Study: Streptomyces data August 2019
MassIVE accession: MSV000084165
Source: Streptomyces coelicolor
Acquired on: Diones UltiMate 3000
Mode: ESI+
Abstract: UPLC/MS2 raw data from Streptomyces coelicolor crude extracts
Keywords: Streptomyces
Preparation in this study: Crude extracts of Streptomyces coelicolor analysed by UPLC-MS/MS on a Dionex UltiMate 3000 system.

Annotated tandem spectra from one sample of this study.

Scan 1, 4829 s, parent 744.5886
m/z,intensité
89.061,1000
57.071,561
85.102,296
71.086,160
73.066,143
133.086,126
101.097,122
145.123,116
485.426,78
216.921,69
Likely formula C38H78O12 ([M+NH4]+, ion C38H82NO12+). Class: Organooxygen compounds.
Fragment ions: 57.071: C4H9+ | 71.086: C5H11+ | 73.066: C4H9O+ | 85.102: C6H13+ | 89.061: C4H9O2+ | 101.097: C6H13O+ | 133.086: C6H13O3+ | 145.123: C8H17O2+
Chance of each structure for C38H78O12 [M+NH4]+: CCCCCCCCCCCCOCCOCCOCCOCCOCCOCCOCCOCCOCCOCCOCCOCCCC 0.48 | CCCCCCCCCCCCCCCCOCCOCCOCCOCCOCCOCCOCCOCCOCCOCCOCCO 0.14 | none of these 0.38

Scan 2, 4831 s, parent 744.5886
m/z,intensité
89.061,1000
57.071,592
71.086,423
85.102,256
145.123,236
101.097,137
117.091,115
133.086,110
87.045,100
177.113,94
Likely formula C38H78O12 ([M+NH4]+, ion C38H82NO12+). Class: Organooxygen compounds.
Fragment ions: 57.071: C4H9+ | 71.086: C5H11+ | 85.102: C6H13+ | 87.045: C4H7O2+ | 89.061: C4H9O2+ | 101.097: C6H13O+ | 117.091: C6H13O2+ | 145.123: C8H17O2+ | 177.113: C8H17O4+
Chance of each structure for C38H78O12 [M+NH4]+: CCCCCCCCCCCCCCCCOCCOCCOCCOCCOCCOCCOCCOCCOCCOCCOCCO 0.44 | none of these 0.56

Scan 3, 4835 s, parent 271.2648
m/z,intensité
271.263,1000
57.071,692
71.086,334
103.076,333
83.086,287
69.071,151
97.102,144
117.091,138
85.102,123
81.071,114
Likely formula C17H34O2 ([M+H]+, ion C17H35O2+).
Fragment ions: 57.071: C4H9+ | 69.071: C5H9+ | 71.086: C5H11+ | 81.071: C6H9+ | 83.086: C6H11+ | 85.102: C6H13+ | 97.102: C7H13+ | 103.076: C5H11O2+ | 117.091: C6H13O2+ | 271.263: C17H35O2+ (precursor)
Chance of each structure for C17H34O2 [M+H]+: Methyl hexadecanoate, CCCCCCCCCCCCCCCC(=O)OC 0.36 | none of these 0.64

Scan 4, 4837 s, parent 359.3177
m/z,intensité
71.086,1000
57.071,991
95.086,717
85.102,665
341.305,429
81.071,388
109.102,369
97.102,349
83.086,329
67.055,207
[M+H]+ of MG 18:0, C21H42O4; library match, given at the level the spectrum supports. Branching and the place of the chain on the backbone are not determined.
Fragment ions: 57.071: C4H9+ | 67.055: C5H7+ | 71.086: C5H11+ | 81.071: C6H9+ | 83.086: C6H11+ | 85.102: C6H13+ | 95.086: C7H11+ | 97.102: C7H13+ | 109.102: C8H13+

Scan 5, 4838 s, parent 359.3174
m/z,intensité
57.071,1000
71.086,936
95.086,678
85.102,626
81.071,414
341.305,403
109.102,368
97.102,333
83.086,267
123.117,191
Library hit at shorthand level: MG 18:0 | C21H42O4 | [M+H]+. Compound class: monoacylglycerol.
Fragment ions: 57.071: C4H9+ | 71.086: C5H11+ | 81.071: C6H9+ | 83.086: C6H11+ | 85.102: C6H13+ | 95.086: C7H11+ | 97.102: C7H13+ | 109.102: C8H13+ | 123.117: C9H15+

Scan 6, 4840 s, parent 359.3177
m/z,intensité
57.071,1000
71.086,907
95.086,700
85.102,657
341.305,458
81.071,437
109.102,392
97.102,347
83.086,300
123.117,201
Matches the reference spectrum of MG 18:0: C21H42O4, ion [M+H]+. The spectrum gives chain length, not branching or attachment site. Class: monoacylglycerol.
Fragment ions: 57.071: C4H9+ | 71.086: C5H11+ | 81.071: C6H9+ | 83.086: C6H11+ | 85.102: C6H13+ | 95.086: C7H11+ | 97.102: C7H13+ | 109.102: C8H13+ | 123.117: C9H15+

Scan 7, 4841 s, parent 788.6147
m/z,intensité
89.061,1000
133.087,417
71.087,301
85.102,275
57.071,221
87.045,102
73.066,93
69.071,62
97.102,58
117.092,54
Likely formula C40H82O13 ([M+NH4]+, ion C40H86NO13+). Class: Organooxygen compounds.
Fragment ions: 57.071: C4H9+ | 69.071: C5H9+ | 71.087: C5H11+ | 73.066: C4H9O+ | 85.102: C6H13+ | 87.045: C4H7O2+ | 89.061: C4H9O2+ | 97.102: C7H13+ | 117.092: C6H13O2+ | 133.087: C6H13O3+
Chance of each structure for C40H82O13 [M+NH4]+: CCCCCCCCCCCCCCCCOCCOCCOCCOCCOCCOCCOCCOCCOCCOCCOCCOCCO 0.30 | none of these 0.70

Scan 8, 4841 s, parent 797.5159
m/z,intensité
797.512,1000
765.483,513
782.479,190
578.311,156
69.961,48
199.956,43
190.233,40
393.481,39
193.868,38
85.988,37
Unassigned.

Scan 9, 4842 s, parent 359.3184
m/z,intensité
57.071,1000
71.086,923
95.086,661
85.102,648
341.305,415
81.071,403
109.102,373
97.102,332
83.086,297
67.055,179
MG 18:0, C21H42O4, [M+H]+ (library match).
Fragment ions: 57.071: C4H9+ | 67.055: C5H7+ | 71.086: C5H11+ | 81.071: C6H9+ | 83.086: C6H11+ | 85.102: C6H13+ | 95.086: C7H11+ | 97.102: C7H13+ | 109.102: C8H13+

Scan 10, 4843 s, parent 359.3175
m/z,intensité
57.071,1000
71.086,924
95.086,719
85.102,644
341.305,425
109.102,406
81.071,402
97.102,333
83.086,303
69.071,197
MG 18:0, C21H42O4, [M+H]+ (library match).
Fragment ions: 57.071: C4H9+ | 69.071: C5H9+ | 71.086: C5H11+ | 81.071: C6H9+ | 83.086: C6H11+ | 85.102: C6H13+ | 95.086: C7H11+ | 97.102: C7H13+ | 109.102: C8H13+

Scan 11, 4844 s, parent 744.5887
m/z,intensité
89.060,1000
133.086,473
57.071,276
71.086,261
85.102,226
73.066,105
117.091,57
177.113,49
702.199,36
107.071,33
Likely formula C38H78O12 ([M+NH4]+, ion C38H82NO12+). Class: Organooxygen compounds.
Fragment ions: 57.071: C4H9+ | 71.086: C5H11+ | 73.066: C4H9O+ | 85.102: C6H13+ | 89.060: C4H9O2+ | 117.091: C6H13O2+ | 133.086: C6H13O3+ | 177.113: C8H17O4+
Chance of each structure for C38H78O12 [M+NH4]+: CCCCCCCCCCCCCCCCOCCOCCOCCOCCOCCOCCOCCOCCOCCOCCOCCO 0.44 | none of these 0.56

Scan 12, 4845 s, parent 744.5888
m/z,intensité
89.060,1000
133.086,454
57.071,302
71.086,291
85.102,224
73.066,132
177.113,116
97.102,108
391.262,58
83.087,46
Likely formula C38H78O12 ([M+NH4]+, ion C38H82NO12+). Class: Organooxygen compounds.
Fragment ions: 57.071: C4H9+ | 71.086: C5H11+ | 73.066: C4H9O+ | 83.087: C6H11+ | 85.102: C6H13+ | 89.060: C4H9O2+ | 97.102: C7H13+ | 133.086: C6H13O3+ | 177.113: C8H17O4+
Chance of each structure for C38H78O12 [M+NH4]+: CCCCCCCCCCCCCCCCOCCOCCOCCOCCOCCOCCOCCOCCOCCOCCOCCO 0.44 | none of these 0.56
